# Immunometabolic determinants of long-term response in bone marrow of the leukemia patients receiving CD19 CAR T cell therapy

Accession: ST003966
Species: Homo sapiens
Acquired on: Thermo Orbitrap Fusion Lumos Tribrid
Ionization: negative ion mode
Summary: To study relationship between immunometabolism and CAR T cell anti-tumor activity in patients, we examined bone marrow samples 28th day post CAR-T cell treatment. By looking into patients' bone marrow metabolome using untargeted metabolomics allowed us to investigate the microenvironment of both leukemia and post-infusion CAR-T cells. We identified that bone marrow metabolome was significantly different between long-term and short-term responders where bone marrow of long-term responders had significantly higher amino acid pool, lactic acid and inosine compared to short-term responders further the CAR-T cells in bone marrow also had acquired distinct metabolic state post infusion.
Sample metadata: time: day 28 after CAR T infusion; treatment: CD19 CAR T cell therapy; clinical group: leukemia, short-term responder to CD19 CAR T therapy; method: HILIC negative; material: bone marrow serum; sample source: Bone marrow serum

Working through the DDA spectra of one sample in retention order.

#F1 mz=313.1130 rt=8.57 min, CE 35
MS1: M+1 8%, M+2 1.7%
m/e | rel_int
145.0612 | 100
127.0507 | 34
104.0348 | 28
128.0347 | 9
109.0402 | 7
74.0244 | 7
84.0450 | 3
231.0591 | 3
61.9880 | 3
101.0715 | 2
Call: The ion is C10H18N4NaO6-. This ion alone may not settle the call.
Assigned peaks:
  74.0244 = C2H4NO2-
  104.0348 = C3H6NO3-
  109.0402 = C5H5N2O-
  127.0507 = C5H7N2O2-
  128.0347 = C5H6NO3-
  145.0612 = C5H9N2O3-

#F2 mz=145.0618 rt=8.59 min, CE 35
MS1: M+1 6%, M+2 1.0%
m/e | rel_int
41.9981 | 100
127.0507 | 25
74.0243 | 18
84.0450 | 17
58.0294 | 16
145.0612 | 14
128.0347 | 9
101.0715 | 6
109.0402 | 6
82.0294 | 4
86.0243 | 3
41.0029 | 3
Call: Glutamine, C5H10N2O3, [M-H]-, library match (level 2). SMILES N=C(O)CCC(N)C(=O)O Possibly an in-source product of F1.
Assigned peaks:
  41.9981 = CNO-
  58.0294 = C2H4NO- (C3H5NO2 lost)
  74.0243 = C2H4NO2- glycinate
  82.0294 = C4H4NO- (CH5NO2 lost)
  84.0450 = C4H6NO- (CH3NO2 lost)
  86.0243 = C3H4NO2- (C2H5NO lost)
  101.0715 = C4H9N2O- (CO2 lost)
  109.0402 = C5H5N2O- (2 H2O lost)
  127.0507 = C5H7N2O2- (H2O lost)
  128.0347 = C5H6NO3- (NH3 lost)
  145.0612 = C5H9N2O3- (precursor)

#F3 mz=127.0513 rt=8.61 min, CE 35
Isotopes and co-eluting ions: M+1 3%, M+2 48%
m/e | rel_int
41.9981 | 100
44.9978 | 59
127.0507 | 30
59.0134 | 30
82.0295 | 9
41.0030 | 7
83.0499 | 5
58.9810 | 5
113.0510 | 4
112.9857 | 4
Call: The ion is C5H7N2O2-.
Assigned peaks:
  41.0030 = C2HO- (C3H6N2O lost)
  41.9981 = CNO- (C4H7NO lost)
  44.9978 = CHO2- (C4H6N2 lost)
  59.0134 = C2H3O2- (C3H4N2 lost)
  82.0295 = C4H4NO- (CH3NO lost)
  127.0507 = C5H7N2O2- (precursor)

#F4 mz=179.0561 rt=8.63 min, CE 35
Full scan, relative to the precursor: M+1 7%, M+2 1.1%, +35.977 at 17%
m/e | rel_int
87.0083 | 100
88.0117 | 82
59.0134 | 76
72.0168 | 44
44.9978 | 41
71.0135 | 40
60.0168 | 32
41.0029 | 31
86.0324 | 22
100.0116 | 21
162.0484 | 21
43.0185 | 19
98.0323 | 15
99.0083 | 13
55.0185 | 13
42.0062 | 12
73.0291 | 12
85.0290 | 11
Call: Ion C6H11O6-, likely [M-H]- of C6H12O6; structure open.
Assigned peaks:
  41.0029 = C2HO-
  43.0185 = C2H3O-
  44.9978 = CHO2-
  55.0185 = C3H3O-
  59.0134 = C2H3O2-
  71.0135 = C3H3O2-
  73.0291 = C3H5O2-
  85.0290 = C4H5O2- (C2H6O4 lost)
  87.0083 = C3H3O3- (C3H8O3 lost)
  99.0083 = C4H3O3- (C2H8O3 lost)

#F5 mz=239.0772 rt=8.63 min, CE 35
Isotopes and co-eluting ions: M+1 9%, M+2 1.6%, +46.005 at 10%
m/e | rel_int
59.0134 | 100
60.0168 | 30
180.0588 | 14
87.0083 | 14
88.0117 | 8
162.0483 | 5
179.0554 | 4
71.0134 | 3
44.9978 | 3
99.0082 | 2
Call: The ion is C8H15O8-. Likely class: Organooxygen compounds.
Assigned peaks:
  59.0134 = C2H3O2-
  87.0083 = C3H3O3-
  179.0554 = C6H11O6- (C2H4O2 lost)

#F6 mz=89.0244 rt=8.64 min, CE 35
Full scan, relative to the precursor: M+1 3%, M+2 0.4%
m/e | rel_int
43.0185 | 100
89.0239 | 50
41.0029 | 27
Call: The ion is C3H5O3-.
Assigned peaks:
  41.0029 = C2HO- (CH4O2 lost)
  43.0185 = C2H3O- (CH2O2 lost)
  89.0239 = C3H5O3- (precursor)

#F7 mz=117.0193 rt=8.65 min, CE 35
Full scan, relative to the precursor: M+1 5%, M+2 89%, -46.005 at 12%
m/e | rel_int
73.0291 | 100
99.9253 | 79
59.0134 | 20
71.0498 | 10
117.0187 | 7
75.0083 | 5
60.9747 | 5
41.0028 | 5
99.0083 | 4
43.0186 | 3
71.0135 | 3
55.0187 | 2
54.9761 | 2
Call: The ion is C4H5O4-.
Assigned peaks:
  41.0028 = C2HO- (C2H4O3 lost)
  59.0134 = C2H3O2- (C2H2O2 lost)
  73.0291 = C3H5O2- (CO2 lost)
  75.0083 = C2H3O3- (C2H2O lost)
  99.0083 = C4H3O3- (H2O lost)
  117.0187 = C4H5O4- (precursor)

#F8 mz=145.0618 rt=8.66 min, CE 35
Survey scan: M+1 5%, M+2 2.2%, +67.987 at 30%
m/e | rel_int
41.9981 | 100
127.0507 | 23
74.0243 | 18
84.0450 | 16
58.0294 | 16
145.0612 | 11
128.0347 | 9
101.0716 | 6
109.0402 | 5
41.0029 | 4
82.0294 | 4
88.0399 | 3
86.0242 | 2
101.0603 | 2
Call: C5H10N2O3, seen as [M-H]-. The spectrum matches Glutamine, N=C(O)CCC(N)C(=O)O (MSI level 2). Belongs to Organic acids and derivatives / Carboxylic acids and derivatives.
Assigned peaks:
  41.9981 = CNO-
  58.0294 = C2H4NO- (C3H5NO2 lost)
  74.0243 = C2H4NO2- glycinate
  82.0294 = C4H4NO- (CH5NO2 lost)
  84.0450 = C4H6NO- (CH3NO2 lost)
  86.0242 = C3H4NO2- (C2H5NO lost)
  101.0716 = C4H9N2O- (CO2 lost)
  109.0402 = C5H5N2O- (2 H2O lost)
  127.0507 = C5H7N2O2- (H2O lost)
  128.0347 = C5H6NO3- (NH3 lost)
  145.0612 = C5H9N2O3- (precursor)

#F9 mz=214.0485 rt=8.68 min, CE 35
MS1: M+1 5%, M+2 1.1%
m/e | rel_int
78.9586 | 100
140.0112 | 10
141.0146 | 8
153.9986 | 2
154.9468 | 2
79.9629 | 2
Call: The ion is C5H13NO6P-.
Assigned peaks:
  78.9586 = O3P-
  140.0112 = C2H7NO4P- (C3H6O2 lost)

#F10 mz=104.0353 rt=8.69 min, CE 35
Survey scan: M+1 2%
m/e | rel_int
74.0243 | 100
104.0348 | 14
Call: The ion is C3H6NO3-. Likely class: Carboxylic acids and derivatives.
Assigned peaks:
  74.0243 = C2H4NO2- (CH2O lost)
  104.0348 = C3H6NO3- (precursor)

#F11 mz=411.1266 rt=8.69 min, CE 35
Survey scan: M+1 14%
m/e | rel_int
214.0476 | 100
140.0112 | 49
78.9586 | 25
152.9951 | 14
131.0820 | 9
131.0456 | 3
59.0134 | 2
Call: Unassigned.

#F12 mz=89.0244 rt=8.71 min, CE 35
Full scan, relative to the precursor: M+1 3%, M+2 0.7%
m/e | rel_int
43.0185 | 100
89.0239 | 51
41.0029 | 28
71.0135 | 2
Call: The ion is C3H5O3-.
Assigned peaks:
  41.0029 = C2HO- (CH4O2 lost)
  43.0185 = C2H3O- (CH2O2 lost)
  89.0239 = C3H5O3- (precursor)
